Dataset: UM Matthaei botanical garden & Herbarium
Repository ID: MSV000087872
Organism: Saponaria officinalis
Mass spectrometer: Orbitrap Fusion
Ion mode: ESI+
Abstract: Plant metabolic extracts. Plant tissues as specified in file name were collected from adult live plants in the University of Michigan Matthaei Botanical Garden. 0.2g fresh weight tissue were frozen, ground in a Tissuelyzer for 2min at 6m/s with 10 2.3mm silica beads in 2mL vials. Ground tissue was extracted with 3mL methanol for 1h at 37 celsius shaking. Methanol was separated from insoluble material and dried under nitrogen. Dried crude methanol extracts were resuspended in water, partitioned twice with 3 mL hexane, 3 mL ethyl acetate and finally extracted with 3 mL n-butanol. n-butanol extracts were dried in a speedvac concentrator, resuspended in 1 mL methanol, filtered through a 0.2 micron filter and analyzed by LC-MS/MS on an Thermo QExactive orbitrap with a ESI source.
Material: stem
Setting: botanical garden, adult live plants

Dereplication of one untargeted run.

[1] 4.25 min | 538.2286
m_z=85.0289 I=0.035 assignment=C4H5O2+, m_z=137.0596 I=1.000 assignment=C8H9O2+, m_z=149.0597 I=0.054 assignment=C9H9O2+, m_z=161.0596 I=0.236 assignment=C10H9O2+, m_z=175.0752 I=0.385 assignment=C11H11O2+, m_z=179.0703 I=0.022, m_z=187.0751 I=0.101 assignment=C12H11O2+, m_z=193.0859 I=0.075 assignment=C11H13O3+, m_z=199.0751 I=0.028 assignment=C13H11O2+, m_z=205.0856 I=0.079 assignment=C12H13O3+, m_z=217.0864 I=0.025 assignment=C13H13O3+, m_z=251.1064 I=0.072 assignment=C17H15O2+, m_z=279.1013 I=0.208 assignment=C18H15O3+, m_z=291.1012 I=0.076 assignment=C19H15O3+, m_z=309.1117 I=0.023, m_z=311.1274 I=0.559 assignment=C19H19O4+, m_z=323.1275 I=0.190, m_z=329.1379 I=0.077 assignment=C19H21O5+, m_z=341.1382 I=0.146 assignment=C20H21O5+
Annotation: Dehydrodiconiferyl alcohol 4-O-beta-D-glucopyranoside, C26H32O11, [M+NH4]+, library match (level 2). SMILES COc1cc(C2Oc3c(OC)cc(C=CCO)cc3C2CO)ccc1OC1OC(CO)C(O)C(O)C1O No standard was run, so an isomer is possible. Belongs to Phenylpropanoids and polyketides > 2-arylbenzofuran flavonoids.

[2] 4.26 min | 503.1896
m_z=85.0288 I=0.061 assignment=C4H5O2+, m_z=127.0388 I=0.024, m_z=137.0597 I=1.000 assignment=C8H9O2+, m_z=161.0596 I=0.208 assignment=C10H9O2+, m_z=175.0753 I=0.372 assignment=C11H11O2+, m_z=187.0753 I=0.134 assignment=C12H11O2+, m_z=199.0749 I=0.082 assignment=C13H11O2+, m_z=219.0804 I=0.021, m_z=247.0748 I=0.036, m_z=251.1062 I=0.147 assignment=C17H15O2+, m_z=259.0750 I=0.029, m_z=263.1068 I=0.029, m_z=279.1012 I=0.241 assignment=C18H15O3+, m_z=291.1012 I=0.159 assignment=C19H15O3+, m_z=292.1095 I=0.033, m_z=295.1331 I=0.032, m_z=311.1273 I=0.490 assignment=C19H19O4+, m_z=323.1275 I=0.255 assignment=C20H19O4+
Annotation: Composition C26H31O10+; not identified further.

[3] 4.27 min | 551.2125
m_z=105.0702 I=0.049 assignment=C8H9+, m_z=133.0648 I=0.145 assignment=C9H9O+, m_z=161.0596 I=1.000 assignment=C10H9O2+, m_z=191.0701 I=0.310 assignment=C11H11O3+, m_z=193.0858 I=0.412 assignment=C11H13O3+
Annotation: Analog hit: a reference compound | COc1ccc(C(OC2OC(CO)C(O)C(O)C2O)C(CO)Oc2ccc(C=CCO)cc2OC)cc1O | [M+H-H2O]+ | delta +30.0106 | +CH2O. That gives C27H35O12+. The scaffold is a hypothesis.

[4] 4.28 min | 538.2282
m_z=85.0290 I=0.025 assignment=C4H5O2+, m_z=137.0596 I=1.000 assignment=C8H9O2+, m_z=149.0596 I=0.063 assignment=C9H9O2+, m_z=161.0596 I=0.242 assignment=C10H9O2+, m_z=175.0751 I=0.395 assignment=C11H11O2+, m_z=179.0698 I=0.029, m_z=187.0753 I=0.086 assignment=C12H11O2+, m_z=193.0860 I=0.075 assignment=C11H13O3+, m_z=199.0760 I=0.028 assignment=C13H11O2+, m_z=205.0856 I=0.070 assignment=C12H13O3+, m_z=247.0749 I=0.025 assignment=C17H11O2+, m_z=251.1064 I=0.063 assignment=C17H15O2+, m_z=279.1012 I=0.191 assignment=C18H15O3+, m_z=291.1014 I=0.073 assignment=C19H15O3+, m_z=311.1274 I=0.544 assignment=C19H19O4+, m_z=323.1273 I=0.165, m_z=329.1380 I=0.078 assignment=C19H21O5+, m_z=341.1380 I=0.139 assignment=C20H21O5+
Annotation: Neutral formula C26H32O11 ([M+NH4]+); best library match Dehydrodiconiferyl alcohol 4-O-beta-D-glucopyranoside, SMILES COc1cc(C2Oc3c(OC)cc(C=CCO)cc3C2CO)ccc1OC1OC(CO)C(O)C(O)C1O. No standard was run, so an isomer is possible.

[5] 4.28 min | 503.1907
m_z=85.0290 I=0.054 assignment=C4H5O2+, m_z=137.0596 I=1.000 assignment=C8H9O2+, m_z=161.0595 I=0.220 assignment=C10H9O2+, m_z=175.0752 I=0.395 assignment=C11H11O2+, m_z=187.0751 I=0.127 assignment=C12H11O2+, m_z=199.0752 I=0.067 assignment=C13H11O2+, m_z=219.0794 I=0.022, m_z=231.0800 I=0.022, m_z=247.0752 I=0.033, m_z=251.1057 I=0.141 assignment=C17H15O2+, m_z=259.0741 I=0.029, m_z=263.1065 I=0.042 assignment=C18H15O2+, m_z=279.1012 I=0.219 assignment=C18H15O3+, m_z=291.1011 I=0.148 assignment=C19H15O3+, m_z=292.1091 I=0.022, m_z=295.1316 I=0.030, m_z=311.1272 I=0.440 assignment=C19H19O4+, m_z=323.1273 I=0.255 assignment=C20H19O4+, m_z=471.1629 I=0.035, m_z=503.1976 I=0.055
Annotation: Composition C26H31O10+; not identified further.

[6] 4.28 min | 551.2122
m_z=105.0703 I=0.052 assignment=C8H9+, m_z=133.0648 I=0.137 assignment=C9H9O+, m_z=161.0595 I=1.000 assignment=C10H9O2+, m_z=191.0702 I=0.320 assignment=C11H11O3+, m_z=193.0858 I=0.435 assignment=C11H13O3+
Annotation: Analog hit: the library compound | COc1ccc(C(OC2OC(CO)C(O)C(O)C2O)C(CO)Oc2ccc(C=CCO)cc2OC)cc1O | [M+H-H2O]+ | delta +30.0106 | +CH2O. Ion formula C27H35O12+. The formula is firmer than the structure.

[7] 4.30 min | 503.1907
m_z=85.0288 I=0.063 assignment=C4H5O2+, m_z=97.0289 I=0.024, m_z=137.0596 I=1.000 assignment=C8H9O2+, m_z=161.0597 I=0.211 assignment=C10H9O2+, m_z=175.0365 I=0.058, m_z=175.0754 I=0.374 assignment=C11H11O2+, m_z=187.0752 I=0.121 assignment=C12H11O2+, m_z=199.0752 I=0.072 assignment=C13H11O2+, m_z=247.0738 I=0.039, m_z=251.1062 I=0.151 assignment=C17H15O2+, m_z=259.0742 I=0.041, m_z=263.1066 I=0.055 assignment=C18H15O2+, m_z=279.1018 I=0.200 assignment=C18H15O3+, m_z=291.1010 I=0.150 assignment=C19H15O3+, m_z=292.1092 I=0.028, m_z=295.1326 I=0.031, m_z=311.1274 I=0.419 assignment=C19H19O4+, m_z=323.1272 I=0.253 assignment=C20H19O4+, m_z=402.8901 I=0.024, m_z=471.1641 I=0.133 assignment=C25H27O9+ (CH4O lost), m_z=503.1911 I=0.283 assignment=C26H31O10+ (precursor)
Annotation: Composition C26H31O10+; not identified further.

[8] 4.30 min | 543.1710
m_z=127.0390 I=0.806, m_z=137.0601 I=0.022, m_z=181.0494 I=0.866 assignment=C9H9O4+, m_z=199.0602 I=0.059 assignment=C9H11O5+, m_z=255.0859 I=1.000 assignment=C12H15O6+, m_z=325.0925 I=0.054 assignment=C15H17O8+, m_z=399.1281 I=0.097 assignment=C18H23O10+, m_z=417.1394 I=0.056 assignment=C18H25O11+
Annotation: The ion is best explained as C24H31O14+.
